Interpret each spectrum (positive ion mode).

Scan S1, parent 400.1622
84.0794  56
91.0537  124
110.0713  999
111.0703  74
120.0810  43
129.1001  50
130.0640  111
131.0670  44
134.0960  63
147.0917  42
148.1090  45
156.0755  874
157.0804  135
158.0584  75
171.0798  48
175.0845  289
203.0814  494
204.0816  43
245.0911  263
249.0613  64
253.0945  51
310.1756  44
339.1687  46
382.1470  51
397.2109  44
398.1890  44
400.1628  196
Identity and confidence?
C19H22N5O5+; most likely C19H21N5O5 as [M+H]+. No structure assigned. Likely class: Carboxylic acids and derivatives. Observed at 0.9 min.
Candidates for C19H21N5O5 [M+H]+, with the chance of each: O=C(CC1NC(=O)C(Cc2ccccc2)NC1=O)NC(Cc1cnc[nH]1)C(=O)O (in silico), p=0.12 | CC(=O)NC(=Cc1ccc(NC(C)=O)cc1)C(=O)NC(Cc1cnc[nH]1)C(=O)O (in silico), p=0.04 | O=C(CNC(Cc1c[nH]c2ccccc12)C(=O)O)NC(Cc1cnc[nH]1)C(=O)O (in silico), p=0.03 | none of these, p=0.81
Annotated peaks: 400.1628 = precursor | 249.0613 = C10H9N4O4+ | 245.0911 = C13H13N2O3+ | 203.0814 = C11H11N2O2+ | 175.0845 = C8H9N5+• | 171.0798 = C12H11O+ | 158.0584 = C10H8NO+ | 156.0755 = C6H10N3O2+ | 147.0917 = C9H11N2+ | 134.0960 = C9H12N+ | 130.0640 = C9H8N+ | 120.0810 = C8H10N+ | 110.0713 = C5H8N3+ | 91.0537 = C7H7+

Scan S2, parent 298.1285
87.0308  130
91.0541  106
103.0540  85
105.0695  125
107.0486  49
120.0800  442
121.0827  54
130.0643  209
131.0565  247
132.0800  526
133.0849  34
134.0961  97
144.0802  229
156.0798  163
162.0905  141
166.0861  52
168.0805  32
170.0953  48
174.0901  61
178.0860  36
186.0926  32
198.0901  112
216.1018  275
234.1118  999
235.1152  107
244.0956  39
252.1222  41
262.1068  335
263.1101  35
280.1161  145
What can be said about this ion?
C14H20NO6+; most likely C14H19NO6 as [M+H]+. No structure assigned. Likely class: Carboxylic acids and derivatives. Observed at 0.5 min.
Candidates for C14H19NO6 [M+H]+, with the chance of each: O=C(O)C(Cc1ccccc1)NCC1(O)OCC(O)C1O, p=0.28 | O=CC(NC(Cc1ccccc1)C(=O)O)C(O)C(O)CO (in silico), p=0.05 | O=C(O)C(Cc1ccccc1)N=CC(O)C(O)C(O)CO (in silico), p=0.03 | none of these, p=0.64
Annotated peaks: 280.1161 = C14H18NO5+ | 262.1068 = C14H16NO4+ | 252.1222 = C13H18NO4+ | 234.1118 = C13H16NO3+ | 216.1018 = C13H14NO2+ | 198.0901 = C13H12NO+ | 174.0901 = C11H12NO+ | 170.0953 = C12H12N+ | 166.0861 = C9H12NO2+ | 162.0905 = C10H12NO+ | 156.0798 = C11H10N+ | 144.0802 = C10H10N+ | 134.0961 = C9H12N+ | 132.0800 = C9H10N+ | 130.0643 = C9H8N+ | 120.0800 = C8H10N+ | 107.0486 = C7H7O+ | 105.0695 = C8H9+ | 103.0540 = C8H7+ | 91.0541 = C7H7+

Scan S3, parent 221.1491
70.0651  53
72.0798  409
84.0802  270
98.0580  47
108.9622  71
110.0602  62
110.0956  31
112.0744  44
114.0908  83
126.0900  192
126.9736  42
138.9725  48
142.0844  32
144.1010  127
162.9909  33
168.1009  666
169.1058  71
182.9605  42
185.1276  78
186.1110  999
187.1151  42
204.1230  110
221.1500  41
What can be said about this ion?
C9H21N2O4+; most likely C9H20N2O4 as [M+H]+. No structure assigned. Observed at 0.2 min.
Candidates for C9H20N2O4 [M+H]+, with the chance of each: NCCCCNCC(=O)C(O)C(O)CO (in silico), p=0.18 | none of these, p=0.82
Annotated peaks: 221.1500 = precursor | 204.1230 = C9H18NO4+ | 186.1110 = C9H16NO3+ | 185.1276 = C9H17N2O2+ | 168.1009 = C9H14NO2+ | 144.1010 = C7H14NO2+ | 126.0900 = C7H12NO+ | 114.0908 = C6H12NO+ | 112.0744 = C6H10NO+ | 110.0602 = C6H8NO+ | 84.0802 = C5H10N+ | 72.0798 = C4H10N+ | 70.0651 = C4H8N+

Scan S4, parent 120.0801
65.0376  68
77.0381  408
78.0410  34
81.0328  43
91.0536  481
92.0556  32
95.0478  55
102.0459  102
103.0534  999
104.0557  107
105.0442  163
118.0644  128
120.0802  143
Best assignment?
Ion formula C8H10N+; adduct and structure open. Observed at 0.4 min.
Annotated peaks: 120.0802 = precursor | 103.0534 = C8H7+ | 102.0459 = C8H6+• | 91.0536 = C7H7+ | 77.0381 = C6H5+ | 65.0376 = C5H5+

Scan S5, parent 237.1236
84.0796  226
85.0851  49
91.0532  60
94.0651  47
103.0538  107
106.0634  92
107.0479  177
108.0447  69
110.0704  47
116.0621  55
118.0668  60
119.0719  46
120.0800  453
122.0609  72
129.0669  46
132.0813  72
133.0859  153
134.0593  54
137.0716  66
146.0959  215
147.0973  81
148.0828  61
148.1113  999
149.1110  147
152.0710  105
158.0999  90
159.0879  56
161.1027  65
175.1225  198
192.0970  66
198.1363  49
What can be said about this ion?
Ion formula C12H17N2O3+; adduct and structure open. Observed at 0.6 min.
Annotated peaks: 175.1225 = C11H15N2+ | 148.1113 = C10H14N+ | 146.0959 = C10H12N+ | 134.0593 = C8H8NO+ | 120.0800 = C8H10N+ | 108.0447 = C6H6NO+ | 107.0479 = C7H7O+ | 103.0538 = C8H7+ | 94.0651 = C6H8N+ | 91.0532 = C7H7+ | 84.0796 = C5H10N+

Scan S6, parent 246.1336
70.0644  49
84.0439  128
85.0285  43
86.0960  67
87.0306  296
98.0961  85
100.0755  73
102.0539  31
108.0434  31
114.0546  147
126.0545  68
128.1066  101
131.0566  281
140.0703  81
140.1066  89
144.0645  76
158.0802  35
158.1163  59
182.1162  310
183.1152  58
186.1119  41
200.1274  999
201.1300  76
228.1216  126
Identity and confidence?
Ion formula C11H20NO5+; adduct and structure open. Likely class: Carboxylic acids and derivatives. Observed at 0.4 min.
Candidates for C11H19NO5 [M+H]+, with the chance of each: CC(C)CC(C(=O)O)N1CC(O)CC1C(=O)O, p=0.12 | none of these, p=0.88
Annotated peaks: 228.1216 = C11H18NO4+ | 200.1274 = C10H18NO3+ | 186.1119 = C9H16NO3+ | 182.1162 = C10H16NO2+ | 158.1163 = C8H16NO2+ | 144.0645 = C6H10NO3+ | 140.1066 = C8H14NO+ | 140.0703 = C7H10NO2+ | 128.1066 = C7H14NO+ | 126.0545 = C6H8NO2+ | 114.0546 = C5H8NO2+ | 100.0755 = C5H10NO+ | 98.0961 = C6H12N+ | 86.0960 = C5H12N+ | 85.0285 = C4H5O2+ | 84.0439 = C4H6NO+ | 70.0644 = C4H8N+

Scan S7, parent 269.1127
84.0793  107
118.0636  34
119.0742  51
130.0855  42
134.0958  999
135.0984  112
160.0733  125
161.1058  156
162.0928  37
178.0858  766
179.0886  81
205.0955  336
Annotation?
C12H17N2O5+; most likely C12H16N2O5 as [M+H]+. No structure assigned. Likely class: Carboxylic acids and derivatives. Observed at 1.7 min.
Candidates for C12H16N2O5 [M+H]+, with the chance of each: NC(CCCCn1c(C=O)ccc1C(=O)O)C(=O)O (in silico), p=0.19 | none of these, p=0.81
Annotated peaks: 205.0955 = C11H13N2O2+ | 178.0858 = C10H12NO2+ | 161.1058 = C10H13N2+ | 134.0958 = C9H12N+ | 130.0855 = C6H12NO2+

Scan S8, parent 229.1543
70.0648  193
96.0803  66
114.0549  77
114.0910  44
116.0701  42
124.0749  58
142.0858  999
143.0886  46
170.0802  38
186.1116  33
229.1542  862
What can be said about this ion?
Ion formula C11H21N2O3+; adduct and structure open. Observed at 0.3 min.
Annotated peaks: 229.1542 = precursor | 142.0858 = C7H12NO2+ | 124.0749 = C7H10NO+ | 116.0701 = C5H10NO2+ | 114.0910 = C6H12NO+ | 114.0549 = C5H8NO2+ | 96.0803 = C6H10N+ | 70.0648 = C4H8N+

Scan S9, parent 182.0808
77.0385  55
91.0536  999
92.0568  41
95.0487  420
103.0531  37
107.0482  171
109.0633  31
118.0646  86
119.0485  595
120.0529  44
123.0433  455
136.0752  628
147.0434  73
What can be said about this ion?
[M+H]+ of Tyrosine (C9H11NO3); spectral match. NC(Cc1ccc(O)cc1)C(=O)O. Compound class: Organic acids and derivatives > Carboxylic acids and derivatives. Observed at 0.3 min.
Annotated peaks: 147.0434 = C9H7O2+ | 136.0752 = C8H10NO+ tyrosine immonium | 123.0433 = C7H7O2+ | 119.0485 = C8H7O+ | 118.0646 = C8H8N+ | 109.0633 = C7H9O+ | 107.0482 = C7H7O+ hydroxybenzyl | 103.0531 = C8H7+ | 95.0487 = C6H7O+ | 91.0536 = C7H7+ benzyl/tropylium | 77.0385 = C6H5+ phenyl

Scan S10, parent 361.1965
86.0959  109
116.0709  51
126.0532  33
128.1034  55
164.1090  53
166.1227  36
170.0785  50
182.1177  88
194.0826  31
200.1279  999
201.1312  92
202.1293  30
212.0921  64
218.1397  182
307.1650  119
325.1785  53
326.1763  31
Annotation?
Ion formula C16H29N2O7+; adduct and structure open. Observed at 1.3 min.
Annotated peaks: 218.1397 = C13H18N2O+• | 200.1279 = C10H18NO3+ | 182.1177 = C10H16NO2+ | 116.0709 = C5H10NO2+ | 86.0959 = C5H12N+

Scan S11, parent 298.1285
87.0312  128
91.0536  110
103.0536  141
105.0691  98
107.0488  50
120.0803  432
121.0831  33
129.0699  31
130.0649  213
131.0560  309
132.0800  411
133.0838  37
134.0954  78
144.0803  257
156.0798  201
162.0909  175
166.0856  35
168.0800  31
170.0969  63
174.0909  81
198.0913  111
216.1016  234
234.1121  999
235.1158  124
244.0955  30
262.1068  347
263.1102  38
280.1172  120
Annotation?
C14H20NO6+; most likely C14H19NO6 as [M+H]+. No structure assigned. Likely class: Carboxylic acids and derivatives. Observed at 0.6 min.
Candidates for C14H19NO6 [M+H]+, with the chance of each: O=C(O)C(Cc1ccccc1)NCC1(O)OCC(O)C1O, p=0.28 | O=CC(NC(Cc1ccccc1)C(=O)O)C(O)C(O)CO (in silico), p=0.05 | O=C(O)C(Cc1ccccc1)N=CC(O)C(O)C(O)CO (in silico), p=0.03 | none of these, p=0.64
Annotated peaks: 280.1172 = C14H18NO5+ | 262.1068 = C14H16NO4+ | 234.1121 = C13H16NO3+ | 216.1016 = C13H14NO2+ | 198.0913 = C13H12NO+ | 174.0909 = C11H12NO+ | 162.0909 = C10H12NO+ | 156.0798 = C11H10N+ | 144.0803 = C10H10N+ | 134.0954 = C9H12N+ | 132.0800 = C9H10N+ | 130.0649 = C9H8N+ | 120.0803 = C8H10N+ | 107.0488 = C7H7O+ | 105.0691 = C8H9+ | 103.0536 = C8H7+ | 91.0536 = C7H7+

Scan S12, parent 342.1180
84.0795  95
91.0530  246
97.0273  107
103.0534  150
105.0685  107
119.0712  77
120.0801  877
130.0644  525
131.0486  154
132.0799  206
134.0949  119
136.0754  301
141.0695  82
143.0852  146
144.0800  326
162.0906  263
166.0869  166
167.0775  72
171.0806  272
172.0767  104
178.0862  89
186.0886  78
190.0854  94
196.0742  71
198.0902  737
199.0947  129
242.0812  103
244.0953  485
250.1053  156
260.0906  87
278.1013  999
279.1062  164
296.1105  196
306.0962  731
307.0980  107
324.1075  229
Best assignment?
C15H20NO8+; most likely C15H19NO8 as [M+H]+. No structure assigned. Likely class: Carboxylic acids and derivatives. Observed at 0.4 min.
Candidates for C15H19NO8 [M+H]+, with the chance of each: O=C(O)C(Cc1ccccc1)NCC(=O)C(O)C(O)C(O)C(=O)O, p=0.13 | O=C(O)C(Cc1ccccc1)NC(=O)C1OC(O)C(O)C(O)C1O (in silico), p=0.11 | none of these, p=0.76
Annotated peaks: 306.0962 = C15H16NO6+ | 278.1013 = C14H16NO5+ | 260.0906 = C14H14NO4+ | 250.1053 = C13H16NO4+ | 244.0953 = C14H14NO3+ | 198.0902 = C13H12NO+ | 196.0742 = C13H10NO+ | 190.0854 = C11H12NO2+ | 178.0862 = C10H12NO2+ | 171.0806 = C12H11O+ | 162.0906 = C10H12NO+ | 144.0800 = C10H10N+ | 143.0852 = C11H11+ | 141.0695 = C11H9+ | 136.0754 = C8H10NO+ | 134.0949 = C9H12N+ | 132.0799 = C9H10N+ | 131.0486 = C9H7O+ | 130.0644 = C9H8N+ | 120.0801 = C8H10N+ | 105.0685 = C8H9+ | 103.0534 = C8H7+ | 97.0273 = C5H5O2+ | 91.0530 = C7H7+ | 84.0795 = C5H10N+

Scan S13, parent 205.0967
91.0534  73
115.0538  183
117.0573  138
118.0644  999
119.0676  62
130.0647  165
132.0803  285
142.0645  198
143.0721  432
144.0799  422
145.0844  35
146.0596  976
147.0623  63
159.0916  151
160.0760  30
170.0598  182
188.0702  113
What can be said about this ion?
Tryptophan, C11H12N2O2, [M+H]+, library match (level 2). SMILES [nH]1cc(CC(N)C(=O)O)c2ccccc12 A positional isomer or stereoisomer could give the same spectrum. Compound class: Indoles and derivatives. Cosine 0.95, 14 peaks. Observed at 0.8 min.
Annotated peaks: 188.0702 = C11H10NO2+ | 170.0598 = C11H8NO+ | 159.0916 = C10H11N2+ tryptophan immonium | 146.0596 = C9H8NO+ | 144.0799 = C10H10N+ | 143.0721 = C10H9N+• | 142.0645 = C10H8N+ | 132.0803 = C9H10N+ | 130.0647 = C9H8N+ indolylmethyl (quinolinium) | 118.0644 = C8H8N+ | 117.0573 = C8H7N+• | 115.0538 = C9H7+ | 91.0534 = C7H7+

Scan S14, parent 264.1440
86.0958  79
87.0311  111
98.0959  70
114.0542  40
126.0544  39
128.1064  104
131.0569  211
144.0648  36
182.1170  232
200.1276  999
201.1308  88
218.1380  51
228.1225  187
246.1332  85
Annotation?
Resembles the [M+H]+ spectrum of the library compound (CC(C)(C)C(N)C(=O)OCC(=O)C(O)C(O)C(O)CO, m/z 294.1547); the precursor differs by -CH2O. Likely C11H21NO6, observed as [M+H]+. The scaffold is a hypothesis. Observed at 0.4 min.
Annotated peaks: 246.1332 = C11H20NO5+ | 228.1225 = C11H18NO4+ | 218.1380 = C10H20NO4+ | 200.1276 = C10H18NO3+ | 182.1170 = C10H16NO2+ | 128.1064 = C7H14NO+ | 126.0544 = C6H8NO2+ | 98.0959 = C6H12N+ | 86.0958 = C5H12N+

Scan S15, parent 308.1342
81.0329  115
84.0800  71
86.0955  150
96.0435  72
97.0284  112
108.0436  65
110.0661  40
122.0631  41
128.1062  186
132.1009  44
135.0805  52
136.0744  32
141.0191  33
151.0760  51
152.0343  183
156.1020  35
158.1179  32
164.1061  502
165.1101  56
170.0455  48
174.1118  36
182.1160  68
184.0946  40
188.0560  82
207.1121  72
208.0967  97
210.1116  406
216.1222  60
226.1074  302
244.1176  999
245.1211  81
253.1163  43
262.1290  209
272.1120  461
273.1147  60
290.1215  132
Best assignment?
C12H22NO8+; most likely C12H21NO8 as [M+H]+. No structure assigned. Likely class: Carboxylic acids and derivatives. Observed at 0.4 min.
Candidates for C12H21NO8 [M+H]+, with the chance of each: CC(C)CC(NC(=O)C1OC(O)C(O)C(O)C1O)C(=O)O (in silico), p=0.17 | CC(C)CC(NC(=O)C(O)C(O)C(O)C(O)C=O)C(=O)O (in silico), p=0.04 | none of these, p=0.79
Annotated peaks: 290.1215 = C12H20NO7+ | 272.1120 = C12H18NO6+ | 244.1176 = C11H18NO5+ | 216.1222 = C10H18NO4+ | 210.1116 = C11H16NO3+ | 208.0967 = C11H14NO3+ | 182.1160 = C10H16NO2+ | 164.1061 = C10H14NO+ | 152.0343 = C7H6NO3+ | 135.0805 = C9H11O+ | 132.1009 = C6H14NO2+ | 128.1062 = C7H14NO+ | 108.0436 = C6H6NO+ | 97.0284 = C5H5O2+ | 96.0435 = C5H6NO+ | 86.0955 = C5H12N+ | 84.0800 = C5H10N+ | 81.0329 = C5H5O+

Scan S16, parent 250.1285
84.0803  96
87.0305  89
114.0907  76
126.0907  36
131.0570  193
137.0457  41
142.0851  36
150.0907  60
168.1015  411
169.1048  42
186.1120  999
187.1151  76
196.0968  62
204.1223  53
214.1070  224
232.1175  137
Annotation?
C10H20NO6+; most likely C10H19NO6 as [M+H]+. No structure assigned. Likely class: Carboxylic acids and derivatives. Observed at 0.3 min.
Candidates for C10H19NO6 [M+H]+, with the chance of each: CC(C)C(NCC(=O)C(O)C(O)CO)C(=O)O, p=0.30 | O=C(O)CCCCNCC1(O)OCC(O)C1O, p=0.08 | none of these, p=0.62
Annotated peaks: 232.1175 = C10H18NO5+ | 214.1070 = C10H16NO4+ | 204.1223 = C9H18NO4+ | 196.0968 = C10H14NO3+ | 186.1120 = C9H16NO3+ | 168.1015 = C9H14NO2+ | 150.0907 = C9H12NO+ | 114.0907 = C6H12NO+ | 84.0803 = C5H10N+

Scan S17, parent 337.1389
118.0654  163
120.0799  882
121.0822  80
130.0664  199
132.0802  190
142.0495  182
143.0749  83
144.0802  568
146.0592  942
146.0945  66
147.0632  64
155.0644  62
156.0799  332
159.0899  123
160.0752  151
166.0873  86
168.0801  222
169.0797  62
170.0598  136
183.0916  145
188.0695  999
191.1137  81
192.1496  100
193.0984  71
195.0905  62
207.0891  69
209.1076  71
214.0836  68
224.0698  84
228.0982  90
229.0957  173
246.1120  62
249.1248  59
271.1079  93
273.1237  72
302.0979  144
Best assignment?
C16H21N2O6+; most likely C16H20N2O6 as [M+H]+. No structure assigned. Observed at 0.9 min.
Candidates for C16H20N2O6 [M+H]+, with the chance of each: NC(Cc1cn(C2OCC(O)C(O)C2O)c2ccccc12)C(=O)O, p=0.11 | NC(Cc1cn(C2OC(CO)C(O)C2O)c2ccccc12)C(=O)O (in silico), p=0.09 | O=C(O)C1Cc2c([nH]c3ccccc23)C(C(O)C(O)C(O)CO)N1, p=0.08 | NC(Cc1c(C2OCC(O)C(O)C2O)[nH]c2ccccc12)C(=O)O, p=0.07 | none of these, p=0.65
Annotated peaks: 246.1120 = C14H16NO3+ | 229.0957 = C13H13N2O2+ | 224.0698 = C14H10NO2+ | 195.0905 = C13H11N2+ | 192.1496 = C13H20O+• | 188.0695 = C11H10NO2+ | 183.0916 = C12H11N2+ | 170.0598 = C11H8NO+ | 168.0801 = C12H10N+ | 160.0752 = C10H10NO+ | 159.0899 = C10H11N2+ | 156.0799 = C11H10N+ | 146.0592 = C9H8NO+ | 144.0802 = C10H10N+ | 142.0495 = C6H8NO3+ | 132.0802 = C9H10N+ | 120.0799 = C8H10N+ | 118.0654 = C8H8N+

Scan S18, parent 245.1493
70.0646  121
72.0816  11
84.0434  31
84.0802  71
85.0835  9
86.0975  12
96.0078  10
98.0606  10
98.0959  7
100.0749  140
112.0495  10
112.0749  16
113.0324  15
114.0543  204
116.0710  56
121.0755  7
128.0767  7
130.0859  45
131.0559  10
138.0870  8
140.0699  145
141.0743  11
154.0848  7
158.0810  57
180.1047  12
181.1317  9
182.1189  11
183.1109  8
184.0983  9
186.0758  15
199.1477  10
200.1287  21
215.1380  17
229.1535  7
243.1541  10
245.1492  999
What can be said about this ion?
C11H21N2O4+; most likely C11H21N2O4 as [M]+. No structure assigned. Likely class: Carboxylic acids and derivatives. Observed at 0.3 min.
Candidates for C11H21N2O4 [M]+, with the chance of each: C[N+](C)(C)C(CO)C(=O)N1CCCC1C(=O)O (in silico), p=0.18 | none of these, p=0.82
Annotated peaks: 245.1492 = precursor | 215.1380 = C10H19N2O3+ | 186.0758 = C8H12NO4+ | 158.0810 = C7H12NO3+ | 140.0699 = C7H10NO2+ | 130.0859 = C6H12NO2+ | 116.0710 = C5H10NO2+ | 114.0543 = C5H8NO2+ | 112.0749 = C6H10NO+ | 100.0749 = C5H10NO+ | 98.0606 = C5H8NO+ | 96.0078 = C4H2NO2+ | 84.0802 = C5H10N+ | 84.0434 = C4H6NO+ | 70.0646 = C4H8N+

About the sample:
Source: Homo sapiens
Instrument: maXis
Preparation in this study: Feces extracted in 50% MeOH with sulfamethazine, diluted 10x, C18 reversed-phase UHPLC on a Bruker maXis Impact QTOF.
Run details: material: feces; treatment: no buffer; extract: 50% methanol; clinical group: HIV infection with opioid and methamphetamine addiction; method: C18 RP-UHPLC, Bruker maXis Impact
Study: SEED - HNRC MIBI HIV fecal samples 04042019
